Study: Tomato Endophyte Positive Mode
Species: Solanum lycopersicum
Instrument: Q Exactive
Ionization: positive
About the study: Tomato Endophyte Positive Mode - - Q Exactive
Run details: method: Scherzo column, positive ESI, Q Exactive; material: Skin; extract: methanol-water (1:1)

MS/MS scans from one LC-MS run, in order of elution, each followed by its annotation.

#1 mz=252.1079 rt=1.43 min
mz 84.045 intens 0.15 C4H6NO+; mz 85.029 intens 0.04 C4H5O2+; mz 86.060 intens 0.18 C4H8NO+; mz 87.044 intens 0.30 C4H7O2+; mz 96.044 intens 0.02 C5H6NO+; mz 98.060 intens 0.11 C5H8NO+; mz 100.076 intens 0.02 C5H10NO+; mz 102.055 intens 0.08 C4H8NO2+; mz 104.071 intens 0.15 C4H10NO2+; mz 104.107 intens 0.05 C5H14NO+; mz 114.055 intens 0.12 C5H8NO2+; mz 116.071 intens 0.03 C5H10NO2+; mz 120.066 intens 0.08 C4H10NO3+; mz 122.081 intens 0.02 C4H12NO3+; mz 124.076 intens 0.08 C7H10NO+; mz 126.055 intens 0.03 C6H8NO2+; mz 128.071 intens 0.17 C6H10NO2+; mz 130.050 intens 0.07 C5H8NO3+; mz 140.071 intens 0.03 C7H10NO2+; mz 142.050 intens 0.05 C6H8NO3+; mz 142.086 intens 0.03 C7H12NO2+; mz 146.081 intens 0.07 C6H12NO3+; mz 148.061 intens 0.04 C5H10NO4+; mz 152.071 intens 0.14 C8H10NO2+; mz 160.061 intens 0.02 C6H10NO4+ (C3H8O3 lost); mz 164.042 intens 0.02; mz 166.071 intens 0.05 C5H12NO5+ (C4H6O2 lost); mz 168.066 intens 0.02 C8H10NO3+ (CH8O4 lost); mz 170.081 intens 0.07 C8H12NO3+ (CH6O4 lost); mz 180.066 intens 0.05 C9H10NO3+ (H8O4 lost); mz 188.092 intens 0.08 C8H14NO4+ (CH2O2 + H2O lost); mz 198.076 intens 0.05 C9H12NO4+ (3 H2O lost); mz 206.103 intens 0.41 C8H16NO5+ (CH2O2 lost); mz 216.087 intens 0.12 C9H14NO5+ (2 H2O lost); mz 234.097 intens 0.06 C9H16NO6+ (H2O lost); mz 252.108 intens 1.00 C9H18NO7+ precursor
Interpretation: Likely formula C9H17NO7 ([M+H]+, ion C9H18NO7+). Class: Carboxylic acids and derivatives.
Possible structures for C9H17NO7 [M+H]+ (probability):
O=C(O)CCC(NCC(O)C(O)CO)C(=O)O 13%
none of these 87%

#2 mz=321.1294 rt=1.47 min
mz 84.081 intens 1.00 C5H10N+; mz 129.102 intens 0.13 C6H13N2O+; mz 130.086 intens 0.38 C6H12NO2+; mz 147.113 intens 0.39 C6H15N2O2+; mz 249.087 intens 0.28 C12H13N2O4+ (H8O4 lost); mz 321.130 intens 0.29 C12H21N2O8+ precursor
Interpretation: Likely formula C12H20N2O8 ([M+H]+, ion C12H21N2O8+). Class: Carboxylic acids and derivatives.
Possible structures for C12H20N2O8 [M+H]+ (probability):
NCCCCC(NC(=O)C(O)(CC(=O)O)CC(=O)O)C(=O)O (in silico) 7%
NCCCCC(NC(=O)CC(O)(CC(=O)O)C(=O)O)C(=O)O (in silico) 5%
NC(CCCCNC(=O)C(O)(CC(=O)O)CC(=O)O)C(=O)O 5%
none of these 83%

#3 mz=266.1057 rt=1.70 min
mz 70.065 intens 0.10 C4H8N+; mz 73.029 intens 0.06 C3H5O2+; mz 75.027 intens 0.11 C3H7S+; mz 86.060 intens 0.33 C4H8NO+; mz 87.044 intens 0.86 C4H7O2+; mz 91.021 intens 0.36 C3H7OS+; mz 96.045 intens 0.14 C5H6NO+; mz 97.029 intens 0.11 C5H5O2+; mz 98.060 intens 0.41 C5H8NO+; mz 100.076 intens 0.04 C5H10NO+; mz 103.021 intens 0.18 C4H7OS+; mz 104.071 intens 0.54 C4H10NO2+; mz 116.071 intens 0.28 C5H10NO2+; mz 127.021 intens 0.37 C6H7OS+; mz 128.071 intens 0.19 C6H10NO2+; mz 136.076 intens 0.08 C8H10NO+; mz 140.071 intens 0.08 C7H10NO2+; mz 145.032 intens 0.17 C6H9O2S+; mz 146.081 intens 0.14 C6H12NO3+; mz 163.043 intens 0.60 C6H11O3S+; mz 164.071 intens 0.24 C9H10NO2+; mz 176.092 intens 0.15 C7H14NO4+ (C3H6OS lost); mz 182.081 intens 0.40 C9H12NO3+ (CH8O2S lost); mz 200.092 intens 0.05 C9H14NO4+ (CH6OS lost); mz 212.074 intens 0.04 C10H14NO2S+ (3 H2O lost); mz 230.085 intens 0.42 C10H16NO3S+ (2 H2O lost); mz 248.095 intens 0.08 C10H18NO4S+ (H2O lost); mz 266.106 intens 1.00 C10H20NO5S+ precursor
Interpretation: Likely formula C10H19NO5S ([M+H]+, ion C10H20NO5S+).

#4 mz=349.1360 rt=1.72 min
mz 70.066 intens 0.35 C4H8N+; mz 84.081 intens 0.05 C5H10N+; mz 95.060 intens 0.06 C5H7N2+; mz 112.087 intens 0.08 C5H10N3+; mz 116.071 intens 0.18 C5H10NO2+; mz 130.098 intens 0.08 C5H12N3O+; mz 158.093 intens 0.09 C6H12N3O2+; mz 175.119 intens 1.00 C6H15N4O2+; mz 175.144 intens 0.05 C8H19N2O2+; mz 236.056 intens 0.04 C11H10NO5+; mz 349.136 intens 0.30 C12H21N4O8+ precursor
Interpretation: Likely formula C12H20N4O8 ([M+H]+, ion C12H21N4O8+).
Possible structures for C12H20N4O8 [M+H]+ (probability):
N=C(N)NCCCC(NC(=O)C(O)(CC(=O)O)CC(=O)O)C(=O)O 18%
NC(N)=NCCCC(N)C(=O)OC(=O)CC(O)(CC(=O)O)C(=O)O 4%
N2-(2-Carboxymethyl-2-hydroxysuccinoyl)arginine, COC(=O)C(O)(CC(=O)O)C(=O)NC(CCCNC(=N)N)C(=O)O 3%
none of these 75%

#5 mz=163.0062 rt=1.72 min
mz 73.011 intens 0.08 C3H5S+ (C2H2O4 lost); mz 86.990 intens 0.18 C3H3OS+ (C2H4O3 lost); mz 89.006 intens 1.00 C3H5OS+ (C2H2O3 lost); mz 102.985 intens 0.20 C3H3O2S+ (C2H4O2 lost); mz 105.001 intens 0.07 C3H5O2S+ (C2H2O2 lost); mz 117.001 intens 0.10 C4H5O2S+ (CH2O2 lost)
Interpretation: The ion is C5H7O4S+.

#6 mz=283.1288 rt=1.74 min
mz 84.081 intens 1.00 C5H10N+; mz 130.086 intens 0.23 C6H12NO2+; mz 202.086 intens 0.06 C12H12NO2+ (CH7NO3 lost); mz 220.097 intens 0.17 C12H14NO3+ (CH5NO2 lost)
Interpretation: Likely formula C13H18N2O5 ([M+H]+, ion C13H19N2O5+).

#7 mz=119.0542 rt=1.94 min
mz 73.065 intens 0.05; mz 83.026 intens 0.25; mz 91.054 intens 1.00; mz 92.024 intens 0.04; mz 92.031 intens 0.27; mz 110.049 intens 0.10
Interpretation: Not annotated.

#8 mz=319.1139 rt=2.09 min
mz 84.045 intens 0.49 C4H6NO+; mz 85.029 intens 0.11 C4H5O2+; mz 102.055 intens 0.09 C4H8NO2+; mz 127.039 intens 0.04 C6H7O3+; mz 130.050 intens 1.00 C5H8NO3+; mz 131.056 intens 0.16; mz 148.076 intens 0.15 C9H10NO+; mz 149.066 intens 0.39; mz 157.011 intens 0.22; mz 164.071 intens 0.04 C9H10NO2+; mz 174.055 intens 0.11 C10H8NO2+; mz 176.071 intens 0.94 C10H10NO2+; mz 185.042 intens 0.05; mz 185.066 intens 0.04 C5H13O7+; mz 189.061 intens 0.04; mz 192.066 intens 0.13 C10H10NO3+; mz 202.050 intens 0.31 C11H8NO3+; mz 207.072 intens 0.14; mz 215.077 intens 0.04 C6H15O8+; mz 220.061 intens 0.39 C11H10NO4+ (CH9NO4 lost); mz 222.077 intens 0.56 C11H12NO4+ (CH7NO4 lost); mz 238.071 intens 0.15 C11H12NO5+ (CH7NO3 lost); mz 248.056 intens 0.36 C12H10NO5+ (H9NO3 lost); mz 256.082 intens 0.23 C11H14NO6+ (CH5NO2 lost); mz 266.066 intens 0.32 C12H12NO6+ (2 H2O + NH3 lost); mz 273.108 intens 0.12 C11H17N2O6+ (CH2O2 lost); mz 283.093 intens 0.07 C12H15N2O6+ (2 H2O lost); mz 284.076 intens 0.11 C12H14NO7+ (H2O + NH3 lost); mz 301.052 intens 0.04; mz 301.103 intens 0.09 C12H17N2O7+ (H2O lost); mz 319.114 intens 0.32 C12H19N2O8+ precursor
Interpretation: Likely formula C12H18N2O8 ([M+H]+, ion C12H19N2O8+). Class: Carboxylic acids and derivatives.

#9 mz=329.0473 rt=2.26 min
mz 74.006 intens 0.17 C2H4NS+; mz 74.024 intens 0.07 C2H4NO2+; mz 88.040 intens 0.09 C3H6NO2+; mz 120.012 intens 0.17 C3H6NO2S+; mz 120.996 intens 0.19 C3H5O3S+; mz 122.027 intens 0.09 C3H8NO2S+; mz 151.984 intens 0.04; mz 153.999 intens 0.07; mz 164.038 intens 0.06 C5H10NO3S+; mz 176.056 intens 0.04; mz 177.999 intens 0.07; mz 208.028 intens 1.00 C6H10NO5S+; mz 210.044 intens 0.25 C6H12NO5S+; mz 241.032 intens 0.09 C6H13N2O4S2+ (C3H4O3 lost); mz 283.042 intens 0.05 C8H15N2O5S2+ (CH2O2 lost); mz 329.048 intens 0.15 C9H17N2O7S2+ precursor
Interpretation: Likely formula C9H16N2O7S2 ([M+H]+, ion C9H17N2O7S2+). Class: Carboxylic acids and derivatives.
Possible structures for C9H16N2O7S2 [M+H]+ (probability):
NC(CSSCC(NC(=O)C(O)CO)C(=O)O)C(=O)O 19%
NC(CSSCC(N)C(=O)OCC(O)C(=O)O)C(=O)O (in silico) 5%
none of these 76%

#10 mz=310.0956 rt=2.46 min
mz 75.027 intens 0.07 C3H7S+; mz 84.045 intens 0.63 C4H6NO+; mz 85.029 intens 0.08 C4H5O2+; mz 91.021 intens 0.18 C3H7OS+; mz 96.045 intens 0.16 C5H6NO+; mz 97.029 intens 0.15 C5H5O2+; mz 98.060 intens 0.11 C5H8NO+; mz 102.055 intens 0.16 C4H8NO2+; mz 103.021 intens 0.07 C4H7OS+; mz 114.055 intens 0.87 C5H8NO2+; mz 126.055 intens 0.21 C6H8NO2+; mz 127.021 intens 0.19 C6H7OS+; mz 130.050 intens 0.19 C5H8NO3+; mz 134.060 intens 0.04 C8H8NO+; mz 136.062 intens 0.05; mz 136.076 intens 0.05 C8H10NO+; mz 142.050 intens 0.39 C6H8NO3+; mz 145.032 intens 0.14 C6H9O2S+; mz 148.061 intens 0.22 C5H10NO4+; mz 152.071 intens 0.05 C8H10NO2+; mz 160.061 intens 1.00 C6H10NO4+; mz 162.056 intens 0.05 C9H8NO2+; mz 163.043 intens 0.41 C6H11O3S+; mz 180.066 intens 0.13 C9H10NO3+; mz 184.061 intens 0.05 C8H10NO4+; mz 190.071 intens 0.08 C7H12NO5+; mz 208.061 intens 0.04 C10H10NO4+; mz 226.071 intens 0.28 C10H12NO5+ (CH8O2S lost); mz 264.090 intens 0.08 C10H18NO5S+ (CH2O2 lost); mz 274.074 intens 0.07 C11H16NO5S+ (2 H2O lost); mz 310.095 intens 0.24 C11H20NO7S+ precursor
Interpretation: Tentative composition C11H20NO7S+.

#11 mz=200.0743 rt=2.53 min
mz 70.066 intens 0.04 C4H8N+; mz 72.081 intens 0.01 C4H10N+; mz 79.055 intens 0.02 C6H7+; mz 84.045 intens 0.02 C4H6NO+; mz 84.081 intens 0.02 C5H10N+; mz 85.029 intens 0.01 C4H5O2+; mz 86.060 intens 0.01 C4H8NO+; mz 86.990 intens 0.02 C3H3OS+; mz 87.044 intens 0.02 C4H7O2+; mz 90.948 intens 0.01; mz 94.065 intens 0.02 C6H8N+; mz 96.081 intens 0.29 C6H10N+; mz 98.060 intens 0.02 C5H8NO+; mz 98.097 intens 0.02 C6H12N+; mz 105.001 intens 0.02 C3H5O2S+ (C6H9N lost); mz 108.081 intens 0.01 C7H10N+ (C2H4O2S lost); mz 126.091 intens 0.03 C7H12NO+ (C2H2OS lost); mz 131.016 intens 0.03 C5H7O2S+ (C4H7N lost); mz 132.012 intens 0.02 C4H6NO2S+ (C5H8 lost); mz 136.076 intens 0.02 C8H10NO+ (CH4OS lost); mz 140.071 intens 0.02 C7H10NO2+ (C2H4S lost); mz 152.071 intens 0.03 C8H10NO2+ (CH4S lost); mz 154.068 intens 0.03 C8H12NS+ (CH2O2 lost); mz 154.087 intens 0.04 C8H12NO2+ (CH2S lost); mz 154.123 intens 0.01; mz 164.071 intens 0.01 C9H10NO2+ (H4S lost); mz 172.076 intens 0.02; mz 182.081 intens 0.04; mz 182.118 intens 0.05; mz 200.074 intens 1.00 C9H14NO2S+ precursor
Interpretation: The ion is C9H14NO2S+. Class: Carboxylic acids and derivatives.
Possible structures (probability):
2-cyclopentyl-4,5-dihydro-1,3-thiazole-4-carboxylic acid, O=C(O)C1CSC(C2CCCC2)=N1 as [M+H]+ 6%
2-(cyclopentanecarbonylamino)-3-sulfanylpropanoic acid, O=C(NC(CS)C(=O)O)C1CCCC1 as [M+H-H2O]+ 4%
none of these 90%

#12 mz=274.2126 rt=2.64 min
mz 84.045 intens 0.05 C4H6NO+; mz 84.081 intens 0.90 C5H10N+; mz 86.097 intens 0.60 C5H12N+; mz 97.029 intens 0.11; mz 129.102 intens 0.45 C6H13N2O+; mz 130.050 intens 0.11 C5H8NO3+; mz 144.102 intens 1.00 C7H14NO2+; mz 161.129 intens 0.83 C7H17N2O2+; mz 238.071 intens 0.04; mz 242.186 intens 0.04 C12H24N3O2+ (CH4O lost); mz 256.202 intens 0.05 C13H26N3O2+ (H2O lost); mz 274.213 intens 0.60 C13H28N3O3+ precursor
Interpretation: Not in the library, but it fragments like H-Lys-Leu-OH (CC(C)CC(NC(=O)C(N)CCCCN)C(=O)O) offset by +14.0157 = +CH2. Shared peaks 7, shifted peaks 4. Likely C13H27N3O3, observed as [M+H]+. The formula is firmer than the structure.

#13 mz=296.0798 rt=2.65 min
mz 70.029 intens 0.11 C3H4NO+; mz 71.013 intens 0.05 C3H3O2+; mz 73.029 intens 0.06 C3H5O2+; mz 74.024 intens 0.17 C2H4NO2+; mz 75.027 intens 0.33 C3H7S+; mz 86.024 intens 0.11 C3H4NO2+; mz 87.027 intens 0.07 C4H7S+; mz 88.040 intens 0.44 C3H6NO2+; mz 91.021 intens 0.37 C3H7OS+; mz 96.045 intens 0.09 C5H6NO+; mz 97.029 intens 0.34 C5H5O2+; mz 99.026 intens 0.07 C5H7S+; mz 100.039 intens 0.14 C4H6NO2+; mz 103.021 intens 0.18 C4H7OS+; mz 116.034 intens 0.46 C4H6NO3+; mz 124.039 intens 0.07 C6H6NO2+; mz 127.021 intens 0.66 C6H7OS+; mz 128.034 intens 0.18 C5H6NO3+; mz 130.050 intens 0.24 C5H8NO3+; mz 134.045 intens 0.40 C4H8NO4+; mz 136.076 intens 0.06 C8H10NO+; mz 140.071 intens 0.05 C7H10NO2+; mz 145.032 intens 0.49 C6H9O2S+; mz 146.045 intens 0.22 C5H8NO4+; mz 152.034 intens 0.07 C7H6NO3+; mz 163.043 intens 1.00 C6H11O3S+; mz 166.050 intens 0.12 C8H8NO3+; mz 170.045 intens 0.08 C7H8NO4+; mz 176.056 intens 0.16 C6H10NO5+; mz 184.061 intens 0.08 C8H10NO4+; mz 185.069 intens 0.19 C8H11NO4+•; mz 200.038 intens 0.05 C8H10NO3S+ (C2H8O4 lost); mz 212.056 intens 0.66 C9H10NO5+ (CH8O2S lost); mz 250.108 intens 0.07; mz 260.055 intens 0.07; mz 296.080 intens 0.18 C10H18NO7S+ precursor
Interpretation: Ion C10H18NO7S+; neutral C10H17NO7S, RDBE 3; structure open.

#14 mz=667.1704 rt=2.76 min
mz 211.058 intens 0.04 C8H12NaO5+; mz 229.069 intens 0.10 C8H14NaO6+; mz 327.069 intens 0.15 C12H16NaO9+; mz 345.080 intens 1.00 C12H18NaO10+
Interpretation: Likely formula C12H18O10 ([2M+Na]+, ion C24H36NaO20+). This ion alone may not settle the call.

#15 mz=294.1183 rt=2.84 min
mz 72.081 intens 0.33 C4H10N+; mz 81.034 intens 0.11 C5H5O+; mz 84.045 intens 0.22 C4H6NO+; mz 84.081 intens 0.13 C5H10N+; mz 85.029 intens 0.09 C4H5O2+; mz 86.097 intens 0.17 C5H12N+; mz 88.040 intens 0.08 C3H6NO2+; mz 96.044 intens 0.11 C5H6NO+; mz 97.029 intens 0.10 C5H5O2+; mz 114.092 intens 0.16 C6H12NO+; mz 118.086 intens 0.09 C5H12NO2+; mz 120.081 intens 0.29 C8H10N+; mz 126.055 intens 0.08 C6H8NO2+; mz 130.050 intens 0.21 C5H8NO3+; mz 132.102 intens 0.07 C6H14NO2+; mz 138.055 intens 0.05 C7H8NO2+; mz 142.050 intens 0.07 C6H8NO3+; mz 147.077 intens 0.13; mz 150.092 intens 0.99 C9H12NO+; mz 152.034 intens 0.06 C7H6NO3+; mz 164.107 intens 0.10 C10H14NO+; mz 194.045 intens 0.06 C9H8NO4+; mz 194.081 intens 0.07 C10H12NO3+; mz 196.097 intens 0.43 C10H14NO3+ (CH6O5 lost); mz 210.113 intens 0.17; mz 212.092 intens 0.16 C10H14NO4+ (CH6O4 lost); mz 230.069 intens 0.06; mz 230.103 intens 0.69 C10H16NO5+ (CH2O2 + H2O lost); mz 230.138 intens 0.20; mz 248.076 intens 0.10 C9H14NO7+ (C2H6O lost); mz 248.113 intens 0.48 C10H18NO6+ (CH2O2 lost); mz 258.098 intens 1.00 C11H16NO6+ (2 H2O lost); mz 258.133 intens 0.18; mz 276.108 intens 0.41 C11H18NO7+ (H2O lost); mz 276.144 intens 0.31; mz 294.118 intens 0.39 C11H20NO8+ precursor
Interpretation: Likely formula C11H19NO8 ([M+H]+, ion C11H20NO8+). Class: Carboxylic acids and derivatives.
Possible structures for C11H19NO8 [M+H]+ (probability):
CC(C)C(NC(=O)C1OC(O)C(O)C(O)C1O)C(=O)O (in silico) 17%
CC(C)C(NC(=O)C(O)C(O)C(O)C(O)C=O)C(=O)O (in silico) 3%
none of these 80%

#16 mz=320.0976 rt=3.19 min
mz 81.034 intens 0.09 C5H5O+; mz 84.045 intens 0.73 C4H6NO+; mz 85.029 intens 0.31 C4H5O2+; mz 86.097 intens 0.14 C5H12N+; mz 97.028 intens 0.07 C5H5O2+; mz 102.055 intens 0.10 C4H8NO2+; mz 109.029 intens 0.11 C6H5O2+; mz 126.055 intens 0.06 C6H8NO2+; mz 127.039 intens 0.08 C6H7O3+; mz 129.018 intens 0.08 C5H5O4+; mz 130.050 intens 0.27 C5H8NO3+; mz 136.040 intens 0.07 C7H6NO2+; mz 146.061 intens 0.06 C9H8NO+; mz 148.061 intens 0.09 C5H10NO4+; mz 148.076 intens 0.14 C9H10NO+; mz 153.042 intens 0.09 C7H7NO3+•; mz 154.050 intens 0.16 C7H8NO3+; mz 164.071 intens 0.12 C9H10NO2+; mz 172.061 intens 0.12 C7H10NO4+; mz 173.129 intens 0.18; mz 174.055 intens 0.16 C10H8NO2+; mz 176.071 intens 0.56 C10H10NO2+; mz 190.071 intens 0.10 C7H12NO5+; mz 192.066 intens 0.40 C10H10NO3+; mz 202.050 intens 0.26 C11H8NO3+; mz 210.076 intens 0.08 C10H12NO4+; mz 220.061 intens 0.66 C11H10NO4+; mz 222.077 intens 0.22 C11H12NO4+ (CH6O5 lost); mz 238.071 intens 0.49 C11H12NO5+ (CH6O4 lost); mz 248.055 intens 0.18 C12H10NO5+ (H8O4 lost); mz 256.082 intens 0.31 C11H14NO6+ (CH2O2 + H2O lost); mz 266.066 intens 0.23 C12H12NO6+ (3 H2O lost); mz 274.092 intens 0.65 C11H16NO7+ (CH2O2 lost); mz 284.076 intens 0.14 C12H14NO7+ (2 H2O lost); mz 302.087 intens 0.63 C12H16NO8+ (H2O lost); mz 320.098 intens 1.00 C12H18NO9+ precursor
Interpretation: The ion is C12H18NO9+. Class: Carboxylic acids and derivatives.

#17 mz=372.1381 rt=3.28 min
mz 70.065 intens 0.03 C4H8N+; mz 84.081 intens 0.02 C5H10N+; mz 85.029 intens 0.02 C4H5O2+; mz 97.029 intens 0.04 C5H5O2+; mz 121.028 intens 0.02 C7H5O2+; mz 127.039 intens 0.02 C6H7O3+; mz 129.018 intens 0.02 C5H5O4+; mz 136.062 intens 0.12; mz 142.048 intens 0.12 C4H9NNaO3+; mz 158.044 intens 0.03; mz 170.043 intens 0.12 C5H9NNaO4+; mz 209.053 intens 0.02 C7H10N2NaO4+; mz 209.090 intens 0.02 C8H14N2NaO3+; mz 225.084 intens 0.07 C8H14N2NaO4+; mz 227.065 intens 0.04 C7H12N2NaO5+; mz 253.080 intens 0.14 C9H14N2NaO5+; mz 271.090 intens 0.49 C9H16N2NaO6+; mz 310.137 intens 0.07 C12H21N3NaO5+ (CH2O3 lost); mz 328.111 intens 0.03 C11H19N3NaO7+ (C2H4O lost); mz 354.128 intens 0.08 C13H21N3NaO7+ (H2O lost); mz 372.138 intens 1.00 C13H23N3NaO8+ precursor
Interpretation: Likely formula C13H23N3O8 ([M+Na]+, ion C13H23N3NaO8+).

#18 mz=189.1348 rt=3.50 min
mz 70.066 intens 1.00 C4H8N+; mz 86.097 intens 0.32 C5H12N+; mz 112.087 intens 0.07 C5H10N3+ (C2H7NO2 lost); mz 130.086 intens 0.53 C6H12NO2+ (CH5N3 lost); mz 132.102 intens 0.14 C6H14NO2+ (CH3N3 lost); mz 143.118 intens 0.07; mz 172.108 intens 0.16 C7H14N3O2+ (NH3 lost); mz 189.135 intens 0.35 C7H17N4O2+ precursor
Interpretation: Likely formula C7H16N4O2 ([M+H]+, ion C7H17N4O2+). Class: Carboxylic acids and derivatives.
Possible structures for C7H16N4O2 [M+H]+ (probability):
Arginine methyl ester, COC(=O)C(N)CCCN=C(N)N 16%
none of these 84%
